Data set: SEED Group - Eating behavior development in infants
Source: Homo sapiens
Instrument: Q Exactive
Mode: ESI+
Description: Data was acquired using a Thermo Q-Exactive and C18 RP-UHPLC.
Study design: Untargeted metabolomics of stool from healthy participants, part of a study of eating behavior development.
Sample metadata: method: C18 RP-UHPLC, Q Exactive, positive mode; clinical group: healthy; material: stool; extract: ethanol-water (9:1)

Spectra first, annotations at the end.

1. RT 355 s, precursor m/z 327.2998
57.0703 3
72.0446 5 C3H6NO+
86.0965 44 C5H12N+
89.0597 4
95.0855 2
128.1069 47 C7H14NO+
145.1335 100 C7H17N2O+
146.1374 3
268.2631 6 C17H34NO+ (C2H5NO lost)
285.2896 6 C17H37N2O+ (C2H2O lost)
327.3002 28 C19H39N2O2+ precursor
2. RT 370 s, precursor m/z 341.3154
55.0547 5 C4H7+
57.0703 7 C4H9+
67.0546 7 C5H7+
69.0701 7 C5H9+
72.0808 4 C4H10N+
79.0543 3
81.0702 10 C6H9+
83.0856 2
84.0810 2
86.0601 6 C4H8NO+
86.0965 75 C5H12N+
87.0440 3
93.0698 7 C7H9+
95.0854 15 C7H11+
98.9753 7
107.0855 2
109.1010 7 C8H13+
116.9857 8
123.1164 2
134.9964 8
135.1171 3
142.1227 42 C8H16NO+
159.1492 100 C8H19N2O+
160.1525 3
268.2636 15 C17H34NO+ (C3H7NO lost)
285.2888 13 C17H37N2O+ (C3H4O lost)
323.1954 2
341.3166 37 C20H41N2O2+ precursor
3. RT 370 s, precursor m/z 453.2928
57.0703 2 C4H9+
62.0604 2 C2H8NO+
71.0857 1 C5H11+
81.0700 1 C6H9+
85.1013 1 C6H13+
89.0597 2
95.0854 2 C7H11+
103.0389 1 C4H7O3+
109.1011 1 C8H13+
110.0211 2 C3H5NNaO2+
128.0317 22 C3H7NNaO3+
135.1169 1 C10H15+
140.0316 1 C4H7NNaO3+
171.1379 2 C10H19O2+
199.1688 1 C12H23O2+
227.0634 1 C7H12N2NaO5+
282.2789 1
313.2727 8 C19H37O3+
333.2022 1
348.2508 2 C19H35NNaO3+
366.2614 20 C19H37NNaO4+ (C3H5NO2 lost)
367.2651 2
385.1784 3
391.2940 1 C21H40N2NaO3+ (CH2O3 lost)
393.2172 2
393.2624 1
435.2826 7 C22H40N2NaO5+ (H2O lost)
453.2935 100 C22H42N2NaO6+ precursor
4. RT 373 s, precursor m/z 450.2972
55.0547 8
56.0499 8 C3H6N+
57.0703 5 C4H9+
58.0656 6
62.0604 6
67.0545 15 C5H7+
69.0701 14 C5H9+
81.0700 26 C6H9+
82.0652 6 C5H8N+
83.0856 15 C6H11+
84.0808 8 C5H10N+
93.0699 7 C7H9+
95.0855 31 C7H11+
97.1011 14 C7H13+
98.9841 13 H4O4P+
109.1012 20 C8H13+
110.0965 6 C7H12N+
121.1011 5 C9H13+
123.1167 9 C9H15+
155.0105 8 C3H8O5P+
173.0208 8 C3H10O6P+
278.2836 100 C19H36N+
279.2871 8
296.2940 66 C19H38NO+
297.2974 6
376.2610 8 C19H39NO4P+ (C3H6O2 lost)
432.2872 32
450.2976 35 C22H45NO6P+ precursor
5. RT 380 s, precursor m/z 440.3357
60.0812 14 C3H10N+
67.0545 6 C5H7+
69.0701 5 C5H9+
79.0544 3
81.0700 10 C6H9+
83.0856 2
85.0284 100 C4H5O2+
86.0318 2
89.0597 3
93.0698 5 C7H9+
95.0854 9 C7H11+
103.0390 3
107.0855 4 C8H11+
109.1011 5 C8H13+
119.0853 2
121.1011 5 C9H13+
123.1166 3
135.1167 4 C10H15+
144.1018 5 C7H14NO2+
145.0495 6 C6H9O4+
165.0914 2
177.1635 2
399.1946 3
440.3367 56 C25H46NO5+ precursor
6. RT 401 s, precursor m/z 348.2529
57.0703 4 C4H9+
71.0858 3 C5H11+
81.0699 2 C6H9+
95.0855 4 C7H11+
109.1012 2 C8H13+
120.0807 100 C8H10N+
121.0841 4
149.0597 2 C9H9O2+
166.0863 71 C9H12NO2+
167.0896 4
7. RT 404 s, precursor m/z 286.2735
55.0548 3 C4H7+
56.0500 7 C3H6N+
57.0703 11 C4H9+
60.0448 14 C2H6NO+
62.0604 37 C2H8NO+
67.0544 3 C5H7+
69.0702 6 C5H9+
70.0655 2 C4H8N+
71.0858 9 C5H11+
81.0700 8 C6H9+
83.0855 7 C6H11+
85.1013 4 C6H13+
86.0601 5 C4H8NO+
93.0698 2 C7H9+
95.0854 12 C7H11+
97.1011 5 C7H13+
109.1011 5 C8H13+
123.1166 2 C9H15+
226.2536 3 C15H32N+ (C2H4O2 lost)
230.2476 5 C14H32NO+ (C3H4O lost)
238.2522 2 C16H32N+ (CH4O2 lost)
240.2686 12 C16H34N+ (CH2O2 lost)
250.2523 4 C17H32N+ (2 H2O lost)
256.2632 43 C16H34NO+ (CH2O lost)
257.2660 3
268.2629 35 C17H34NO+ (H2O lost)
269.2432 4
286.2734 100 C17H36NO2+ precursor
8. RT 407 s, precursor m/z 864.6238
57.0703 23 C4H9+
69.0702 2
71.0857 22 C5H11+
73.0650 10 C4H9O+
85.1012 16 C6H13+
87.0440 16 C4H7O2+
89.0597 100 C4H9O2+
97.1011 3
99.1168 2
107.0702 3
111.1168 2
117.0909 11 C6H13O2+
131.0702 4 C6H11O3+
133.0858 46
161.1174 2
177.1120 12 C8H17O4+
221.1384 2
257.2471 3
307.2414 3
447.3463 5 C28H47O4+
9. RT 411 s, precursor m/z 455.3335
115.0365 39 C3H8NaO3+
363.2868 3 C21H40NaO3+ (C3H8O3 lost)
455.3341 100 C24H48NaO6+ precursor
10. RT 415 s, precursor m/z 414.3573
69.0701 3 C5H9+
81.0700 2 C6H9+
86.0965 100 C5H12N+
87.0997 2
89.0597 10
95.0855 3 C7H11+
121.1009 2 C9H13+
132.1019 92 C6H14NO2+
133.0859 4
133.1057 2
350.3417 4 C23H44NO+ (CH2O2 + H2O lost)
396.3473 10 C24H46NO3+ (H2O lost)
11. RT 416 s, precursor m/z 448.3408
57.0703 24 C4H9+
67.0546 6 C5H7+
69.0701 5 C5H9+
71.0857 19 C5H11+
73.0286 8 C3H5O2+
80.0544 6
81.0701 9 C6H9+
83.0856 5 C6H11+
85.0284 3
85.1012 11 C6H13+
87.0443 7 C4H7O2+
89.0597 67
95.0854 11 C7H11+
101.0598 8 C5H9O2+
102.0676 3
109.1013 5 C8H13+
120.0807 100 C8H10N+
121.0844 5
124.0807 5
133.0858 38
151.0752 6 C9H11O2+
165.0912 5 C10H13O2+
166.0861 97 C9H12NO2+
177.1119 9
227.2007 29 C14H27O2+
228.2040 6
325.2730 21 C20H37O3+
430.3337 8
12. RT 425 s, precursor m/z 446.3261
57.0703 6 C4H9+
67.0546 3 C5H7+
69.0702 3 C5H9+
71.0857 5 C5H11+
81.0700 6 C6H9+
83.0856 3 C6H11+
85.0286 2
89.0597 14
95.0854 5 C7H11+
109.1011 3 C8H13+
120.0808 100 C8H10N+
121.0841 4
123.1170 2 C9H15+
133.0859 5
141.1273 2 C9H17O+
165.0910 20
166.0860 48 C9H12NO2+
167.0896 2
227.2005 2
255.2316 26
256.2353 6
400.3209 10 C26H42NO2+ (CH2O2 lost)
13. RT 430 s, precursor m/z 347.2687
147.0916 1 C9H11N2+
193.0971 3 C10H13N2O2+
301.2629 11 C20H33N2+ (CH2O2 lost)
302.2684 2
347.2692 100 C21H35N2O2+ precursor
14. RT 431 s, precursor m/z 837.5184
57.0703 9 C4H9+
59.0494 7 C3H7O+
67.0545 21 C5H7+
71.0858 24 C5H11+
73.0288 6 C3H5O2+
73.0649 7 C4H9O+
79.0541 16 C6H7+
81.0700 19 C6H9+
85.1011 10 C6H13+
87.0440 53 C4H7O2+
89.0596 100 C4H9O2+
91.0542 18 C7H7+
93.0697 23 C7H9+
95.0856 19 C7H11+
105.0698 17 C8H9+
107.0854 19 C8H11+
109.1013 7 C8H13+
117.0695 6 C9H9+
119.0854 17 C9H11+
121.0647 10 C8H9O+
121.1010 8 C9H13+
131.0860 6 C10H11+
133.0858 59
135.1167 9 C10H15+
145.1012 6 C11H13+
149.0965 6 C10H13O+
177.1120 7 C8H17O4+
837.5114 28 C40H78NaO16+ precursor
15. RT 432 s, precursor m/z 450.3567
55.0548 3 C4H7+
57.0704 4 C4H9+
60.0812 31 C3H10N+
67.0545 6 C5H7+
69.0701 68 C5H9+
79.0543 3
81.0700 71 C6H9+
83.0855 7 C6H11+
85.0285 59 C4H5O2+
93.0697 3
95.0854 35 C7H11+
97.1010 4 C7H13+
107.0855 4 C8H11+
109.1011 28 C8H13+
121.1011 5 C9H13+
123.1166 16 C9H15+
133.1010 2
135.1166 3 C10H15+
137.1324 16 C10H17+
144.1018 8 C7H14NO2+
147.1169 3 C11H15+
161.1323 3
189.1635 3
227.2003 5 C14H27O2+
255.2315 3
413.3152 3
447.3459 3
450.3575 100 C27H48NO4+ precursor
16. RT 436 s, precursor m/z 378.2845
57.0704 7 C4H9+
67.0546 3
71.0859 2
81.0701 5 C6H9+
90.0549 33
93.0697 2
95.0856 8 C7H11+
107.0856 2
109.1009 3
121.1008 4
227.2006 100 C14H27O2+
228.2032 18
255.2314 11 C16H31O2+
256.2347 3
257.2388 8
289.2528 2
17. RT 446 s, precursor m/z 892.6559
57.0703 20 C4H9+
67.0545 2
69.0703 3
71.0858 22 C5H11+
73.0288 3
73.0650 11 C4H9O+
79.0545 2
81.0701 3
83.0855 4
85.1013 16 C6H13+
87.0441 19 C4H7O2+
89.0597 100 C4H9O2+
91.0543 3
93.0699 3
95.0855 3
97.1013 4
107.0704 3
111.1169 3
117.0909 9 C6H13O2+
119.0856 2
131.0704 4 C6H11O3+
133.0859 48
134.0892 2
175.0966 3
177.1122 14 C8H17O4+
285.2795 2
447.3468 5 C28H47O4+
18. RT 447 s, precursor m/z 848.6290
57.0703 24 C4H9+
69.0702 4
71.0858 24 C5H11+
73.0650 11 C4H9O+
83.0857 4
85.1013 17 C6H13+
87.0441 16 C4H7O2+
89.0597 100 C4H9O2+
97.1012 5 C7H13+
107.0702 2
111.1168 3
117.0910 10 C6H13O2+
131.0704 4 C6H11O3+
133.0859 45
177.1122 12 C8H17O4+
285.2780 2
447.3475 5 C28H47O4+
19. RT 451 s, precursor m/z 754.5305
57.0703 3
67.0545 3
71.0857 3
73.0286 2
81.0699 4
87.0441 4 C4H7O2+
89.0597 10 C4H9O2+
93.0699 3
95.0855 5 C7H11+
121.1013 3
133.0859 6
185.1172 10 C10H17O3+
211.1325 3
227.2007 100 C14H27O2+
228.2039 7
229.1434 40 C12H21O4+
230.1468 2
273.1691 3
20. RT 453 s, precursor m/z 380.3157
55.0548 6 C4H7+
67.0545 6 C5H7+
69.0702 3
72.0810 100 C4H10N+
81.0699 9 C6H9+
89.0600 3
93.0698 3
95.0856 11 C7H11+
109.1011 6 C8H13+
118.0862 86 C5H12NO2+
121.1011 3
123.1169 4 C9H15+
334.3099 7 C22H40NO+ (CH2O2 lost)
363.3392 13
21. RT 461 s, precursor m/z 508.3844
57.0704 14 C4H9+
59.0496 2
67.0545 2
69.0703 4
71.0858 11 C5H11+
81.0701 5 C6H9+
83.0858 5 C6H11+
85.1013 6 C6H13+
87.0441 3
89.0597 16 C4H9O2+
95.0855 7 C7H11+
97.1011 2
103.0389 7 C4H7O3+
109.1015 3
133.0859 6
143.1067 39 C8H15O2+
171.1380 100 C10H19O2+
172.1415 5
199.1693 45 C12H23O2+
200.1723 3
227.2004 9 C14H27O2+
283.2627 84 C18H35O2+
284.2661 18
285.2674 2
462.3582 2
22. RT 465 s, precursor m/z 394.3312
67.0544 5 C5H7+
69.0703 3 C5H9+
81.0701 7 C6H9+
86.0965 100 C5H12N+
87.0999 3
95.0854 8 C7H11+
109.1011 5 C8H13+
132.1019 76 C6H14NO2+
227.2008 34 C14H27O2+
228.2034 4
348.3264 7 C23H42NO+ (CH2O2 lost)
377.3528 21

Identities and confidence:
1 (327.2998): Likely formula C19H38N2O2 ([M+H]+, ion C19H39N2O2+).
Chance of each structure for C19H38N2O2 [M+H]+: CCCCCCCCCCCC(=O)NCCCCCNC(C)=O (in silico), p=0.21; not listed, p=0.79
2 (341.3154): Likely formula C20H40N2O2 ([M+H]+, ion C20H41N2O2+).
Chance of each structure for C20H40N2O2 [M+H]+: CCCCCCCCCCCC(=O)NCCCCCNC(=O)CC (in silico), p=0.13; not listed, p=0.87
3 (453.2928): Likely formula C22H42N2O6 ([M+Na]+, ion C22H42N2NaO6+).
Chance of each structure for C22H42N2O6 [M+Na]+: N-3-hydroxy-13-methyl-hexadecanoyl glycyl-serine, CC(C)CCCCCCCCCCCC(O)CC(=O)NCC(=O)NC(CO)C(=O)O, p=0.10; not listed, p=0.90
4 (450.2972): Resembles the [M+H]+ spectrum of LPE O-18:2 (m/z 464.3136); the precursor differs by -CH2. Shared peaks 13, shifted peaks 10. Likely C22H44NO6P, observed as [M+H]+. Suggests one CH2 fewer (demethylated form or lower homolog). Treat the relationship as a lead only.
5 (440.3357): Fragments are those of a acylcarnitine. Mass fits CAR 18:2;O, C25H45NO5, as [M+H]+.
6 (348.2529): Level 2: N-Dodecanoylphenylalanine | C21H33NO3 | [M+H]+ | CCCCCCCCCCCC(=O)NC(Cc1ccccc1)C(=O)O Branching and double-bond position are not determined by this spectrum.
7 (286.2735): Lipid: NAE 15:0 (C17H35NO2, [M+H]+).
8 (864.6238): Likely formula C42H86O16 ([M+NH4]+, ion C42H90NO16+). Class: Organooxygen compounds.
Chance of each structure for C42H86O16 [M+NH4]+: CCCCCCCCCCCCOCCOCCOCCOCCOCCOCCOCCOCCOCCOCCOCCOCCOCCOCCOCCO, p=0.30; not listed, p=0.70
9 (455.3335): Likely formula C24H48O6 ([M+Na]+, ion C24H48NaO6+). Class: Fatty Acyls.
10 (414.3573): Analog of 3-hydroxyhexadecanoyl leucine (CCCCCCCCCCCCCC(O)CC(=O)NC(CC(C)C)C(=O)O); mass difference +28.0313, +C2H4. (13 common, 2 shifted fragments) That gives C24H47NO4 ([M+H]+). Suggests C2H4 more (chain two carbons longer, or two methyls).
11 (448.3408): Ion formula C27H46NO4+; adduct and structure open.
12 (446.3261): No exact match. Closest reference: 3-hydroxyhexadecanoyl phenylalanine, CCCCCCCCCCCCCC(O)CC(=O)NC(Cc1ccccc1)C(=O)O ([M+H-H2O]+ 402.3003), shifted by +44.0262 (+C2H4O). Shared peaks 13, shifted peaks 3. That gives C27H44NO4+. The link is tentative.
13 (347.2687): Ion formula C21H35N2O2+; adduct and structure open.
14 (837.5184): Likely formula C40H78O16 ([M+Na]+, ion C40H78NaO16+). Another ion of the same compound would help confirm this.
15 (450.3567): Ion formula C27H48NO4+; adduct and structure open.
16 (378.2845): Ion formula C19H40NO6+; adduct and structure open.
17 (892.6559): Likely formula C44H90O16 ([M+NH4]+, ion C44H94NO16+). Class: Organooxygen compounds.
Chance of each structure for C44H90O16 [M+NH4]+: CCCCCCCCCCCCCCOCCOCCOCCOCCOCCOCCOCCOCCOCCOCCOCCOCCOCCOCCOCCO, p=0.30; not listed, p=0.70
18 (848.6290): Likely formula C42H86O15 ([M+NH4]+, ion C42H90NO15+).
Chance of each structure for C42H86O15 [M+NH4]+: CCCCCCCCCCCCCCOCCOCCOCCOCCOCCOCCOCCOCCOCCOCCOCCOCCOCCOCCO, p=0.30; not listed, p=0.70
19 (754.5305): Likely formula C38H72O13 ([M+NH4]+, ion C38H76NO13+).
Chance of each structure for C38H72O13 [M+NH4]+: CCCCCCCCCCCC(=O)OCCOCCOCCOCCOCCOCCOCCOCCOC(=O)CCCCCCCCC(=O)O (in silico), p=0.18; not listed, p=0.82
20 (380.3157): Likely formula C23H41NO3 ([M+H]+, ion C23H42NO3+).
21 (508.3844): Likely formula C26H50O8 ([M+NH4]+, ion C26H54NO8+).
Chance of each structure for C26H50O8 [M+NH4]+: CCCCCCCCCC(=O)OCCOCCOCCOCCOCCOC(=O)CCCCC, p=0.27; CCCCCCCCCCCCCCCC(=O)OCCOCCOCCOCCOCC(=O)O, p=0.19; CCCCCCCC(=O)OCCOCCOCCOCCOCCOC(=O)CCCCCCC, p=0.06; not listed, p=0.48
22 (394.3312): [M+H]+ of FA 18:2 amide of leucine, C24H43NO3; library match, given at the level the spectrum supports.
